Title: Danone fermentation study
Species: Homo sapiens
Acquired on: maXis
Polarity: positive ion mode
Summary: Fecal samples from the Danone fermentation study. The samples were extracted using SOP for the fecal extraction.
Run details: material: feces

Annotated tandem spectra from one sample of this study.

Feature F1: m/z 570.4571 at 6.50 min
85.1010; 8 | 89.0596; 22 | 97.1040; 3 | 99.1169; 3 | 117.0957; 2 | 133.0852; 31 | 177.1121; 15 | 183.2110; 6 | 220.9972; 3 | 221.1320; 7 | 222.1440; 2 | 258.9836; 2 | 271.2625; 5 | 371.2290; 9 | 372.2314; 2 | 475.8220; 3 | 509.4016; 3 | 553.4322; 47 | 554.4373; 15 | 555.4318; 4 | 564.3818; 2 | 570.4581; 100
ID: C29H64NO9+; most likely C29H60O9 as [M+NH4]+. No structure assigned.
Ranked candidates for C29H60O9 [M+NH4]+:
  CCCCCCCCCCCCCOCCOCCOCCOCCOCCOCCOCCOCCO (0.33)
  CC(C)CCCCCCCCCCOCCOCCOCCOCCOCCOCCOCCOCCO (0.07)
  something else (0.60)
Annotated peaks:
  85.1010 = C6H13+
  89.0596 = C4H9O2+
  99.1169 = C7H15+
  133.0852 = C6H13O3+
  177.1121 = C8H17O4+
  183.2110 = C13H27+
  221.1320 = C17H17+
  271.2625 = C17H35O2+
  371.2290 = C16H35O9+
  509.4016 = C27H57O8+ loss of C2H7NO
  553.4322 = C29H61O9+ loss of NH3
  570.4581 = C29H64NO9+ (precursor)

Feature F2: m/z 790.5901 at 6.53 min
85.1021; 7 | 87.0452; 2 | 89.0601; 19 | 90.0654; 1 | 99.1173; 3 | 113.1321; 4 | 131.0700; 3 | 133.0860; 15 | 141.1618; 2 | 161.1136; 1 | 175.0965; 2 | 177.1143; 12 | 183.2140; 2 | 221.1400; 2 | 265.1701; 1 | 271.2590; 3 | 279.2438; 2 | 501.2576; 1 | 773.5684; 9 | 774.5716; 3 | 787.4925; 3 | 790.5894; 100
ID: The ion is C39H84NO14+.
Annotated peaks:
  89.0601 = C4H9O2+
  99.1173 = C7H15+
  113.1321 = C8H17+
  131.0700 = C6H11O3+
  133.0860 = C6H13O3+
  175.0965 = C8H15O4+
  177.1143 = C11H15NO+•
  790.5894 = C39H84NO14+ (precursor)

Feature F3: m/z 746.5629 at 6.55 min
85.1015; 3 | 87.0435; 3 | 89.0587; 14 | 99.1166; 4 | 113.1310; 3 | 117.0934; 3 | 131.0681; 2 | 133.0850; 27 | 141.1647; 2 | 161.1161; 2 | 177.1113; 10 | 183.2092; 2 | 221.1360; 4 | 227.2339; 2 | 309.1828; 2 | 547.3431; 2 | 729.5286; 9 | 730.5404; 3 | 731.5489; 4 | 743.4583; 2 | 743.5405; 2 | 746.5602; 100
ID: C37H80NO13+; most likely C37H76O13 as [M+NH4]+. No structure assigned. Likely class: Organooxygen compounds.
Ranked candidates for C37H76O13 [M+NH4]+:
  CCCCCCCCCCCCCOCCOCCOCCOCCOCCOCCOCCOCCOCCOCCOCCOCCO (0.34)
  CC(C)CCCCCCCCCCOCCOCCOCCOCCOCCOCCOCCOCCOCCOCCOCCOCCO (0.06)
  something else (0.60)
Annotated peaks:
  85.1015 = C6H13+
  87.0435 = C4H7O2+
  89.0587 = C4H9O2+
  99.1166 = C7H15+
  133.0850 = C6H13O3+
  161.1161 = C8H17O3+
  177.1113 = C8H17O4+
  309.1828 = C21H25O2+
  746.5602 = C37H80NO13+ (precursor)

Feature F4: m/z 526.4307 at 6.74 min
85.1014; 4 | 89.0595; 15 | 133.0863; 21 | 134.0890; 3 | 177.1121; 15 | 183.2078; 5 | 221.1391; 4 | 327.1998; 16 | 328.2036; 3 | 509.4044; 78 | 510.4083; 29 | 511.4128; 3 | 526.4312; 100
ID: C27H60NO8+; most likely C27H56O8 as [M+NH4]+. No structure assigned. Likely class: Organooxygen compounds.
Ranked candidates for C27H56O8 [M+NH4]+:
  CCCCCCCCCCCCCOCCOCCOCCOCCOCCOCCOCCO (0.23)
  CC(C)CCCCCCCCCCOCCOCCOCCOCCOCCOCCOCCO (0.16)
  something else (0.61)
Annotated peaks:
  85.1014 = C6H13+
  327.1998 = C14H31O8+
  509.4044 = C27H57O8+ loss of NH3
  526.4312 = C27H60NO8+ (precursor)

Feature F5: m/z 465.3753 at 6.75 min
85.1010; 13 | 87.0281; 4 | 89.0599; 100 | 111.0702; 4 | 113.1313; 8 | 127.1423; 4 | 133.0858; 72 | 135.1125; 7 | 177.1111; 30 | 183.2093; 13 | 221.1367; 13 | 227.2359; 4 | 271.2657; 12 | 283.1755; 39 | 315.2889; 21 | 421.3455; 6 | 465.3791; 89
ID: C25H53O7+; most likely C25H52O7 as [M+H]+. No structure assigned.
Ranked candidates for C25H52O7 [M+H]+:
  CCCCCCCCCCCCCOCCOCCOCCOCCOCCOCCO (0.34)
  CC(C)CCCCCCCCCCOCCOCCOCCOCCOCCOCCO (0.13)
  something else (0.53)
Annotated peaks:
  85.1010 = C6H13+
  227.2359 = C15H31O+
  283.1755 = C12H27O7+
  315.2889 = C19H39O3+
  465.3791 = C25H53O7+ (precursor)

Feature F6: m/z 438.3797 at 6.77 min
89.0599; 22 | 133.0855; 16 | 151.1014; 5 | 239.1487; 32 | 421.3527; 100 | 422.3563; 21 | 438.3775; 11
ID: C23H52NO6+; most likely C23H48O6 as [M+NH4]+. No structure assigned.
Ranked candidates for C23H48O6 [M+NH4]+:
  2-[2-[2-[2-(2-tridecoxyethoxy)ethoxy]ethoxy]ethoxy]ethanol, CCCCCCCCCCCCCOCCOCCOCCOCCOCCO (0.37)
  CCCCCCCCCCC(C)COCCOCCOCCOCCOCCO (in silico) (0.03)
  something else (0.60)
Annotated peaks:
  239.1487 = C10H23O6+
  421.3527 = C23H49O6+ loss of NH3
  438.3775 = C23H52NO6+ (precursor)

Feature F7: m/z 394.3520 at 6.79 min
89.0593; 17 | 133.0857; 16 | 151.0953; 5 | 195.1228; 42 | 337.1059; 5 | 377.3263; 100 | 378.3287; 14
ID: C21H48NO5+; most likely C21H44O5 as [M+NH4]+. No structure assigned. Likely class: Organooxygen compounds.
Ranked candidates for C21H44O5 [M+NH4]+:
  2-[2-[2-(2-tridecoxyethoxy)ethoxy]ethoxy]ethanol, CCCCCCCCCCCCCOCCOCCOCCOCCO (0.26)
  2-[2-[2-[2-(11-methyldodecoxy)ethoxy]ethoxy]ethoxy]ethanol, CC(C)CCCCCCCCCCOCCOCCOCCOCCO (0.03)
  something else (0.71)
Annotated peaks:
  151.0953 = C6H15O4+
  195.1228 = C8H19O5+
  377.3263 = C21H45O5+ loss of NH3

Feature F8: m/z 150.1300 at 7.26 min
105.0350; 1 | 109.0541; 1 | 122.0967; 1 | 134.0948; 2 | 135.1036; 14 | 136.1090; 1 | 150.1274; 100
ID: The ion is C10H16N+.
Annotated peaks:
  122.0967 = C8H12N+ loss of C2H4
  135.1036 = C9H13N+•
  150.1274 = C10H16N+ (precursor)

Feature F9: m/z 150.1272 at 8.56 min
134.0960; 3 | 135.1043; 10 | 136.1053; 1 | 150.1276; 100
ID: The ion is C10H16N+.
Annotated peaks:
  134.0960 = C9H12N+ loss of CH4
  135.1043 = C9H13N+•
  150.1276 = C10H16N+ (precursor)

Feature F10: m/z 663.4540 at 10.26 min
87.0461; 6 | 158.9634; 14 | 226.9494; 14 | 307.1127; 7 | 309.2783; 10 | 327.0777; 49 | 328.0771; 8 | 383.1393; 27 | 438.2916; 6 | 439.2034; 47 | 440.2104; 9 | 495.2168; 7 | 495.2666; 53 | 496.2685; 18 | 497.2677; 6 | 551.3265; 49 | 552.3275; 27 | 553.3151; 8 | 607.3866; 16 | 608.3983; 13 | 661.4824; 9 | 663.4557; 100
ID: Formula C42H63O4P, ion [M+H]+. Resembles Tris(2,4-di-tert-butylphenyl)phosphate (CC(C)(C)c1ccc(OP(=O)(Oc2ccc(C(C)(C)C)cc2C(C)(C)C)Oc2ccc(C(C)(C)C)cc2C(C)(C)C)c(C(C)(C)C)c1) but not peak for peak; possibly an isomer.
Annotated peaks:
  327.0777 = C18H16O4P+
  383.1393 = C22H24O4P+
  439.2034 = C26H32O4P+
  440.2104 = C26H33O4P+•
  495.2666 = C30H40O4P+
  551.3265 = C34H48O4P+
  608.3983 = C38H57O4P+•
  663.4557 = C42H64O4P+ (precursor)

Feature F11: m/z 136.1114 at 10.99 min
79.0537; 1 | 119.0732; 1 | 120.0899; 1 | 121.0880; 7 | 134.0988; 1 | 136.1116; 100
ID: The ion is C9H14N+.
Annotated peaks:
  79.0537 = C6H7+ loss of C3H7N
  121.0880 = C8H11N+•
  136.1116 = C9H14N+ (precursor)

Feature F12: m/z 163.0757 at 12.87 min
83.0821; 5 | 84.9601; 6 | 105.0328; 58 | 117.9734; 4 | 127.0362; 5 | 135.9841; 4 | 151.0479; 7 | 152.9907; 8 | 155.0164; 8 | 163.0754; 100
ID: C10H11O2+; most likely C10H10O2 as [M+H]+. No structure assigned.
Ranked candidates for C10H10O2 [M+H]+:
  Benzoylacetone, CC(=O)CC(=O)c1ccccc1 (0.30)
  1-(7-methoxycyclohepta-1,3,4,6-tetraen-1-yl)ethanone, COC1=CC=C=CC=C1C(C)=O (0.09)
  Allyl benzoate, C=CCOC(=O)c1ccccc1 (0.07)
  something else (0.54)
Annotated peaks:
  105.0328 = C7H5O+ loss of C3H6O
  163.0754 = C10H11O2+ (precursor)
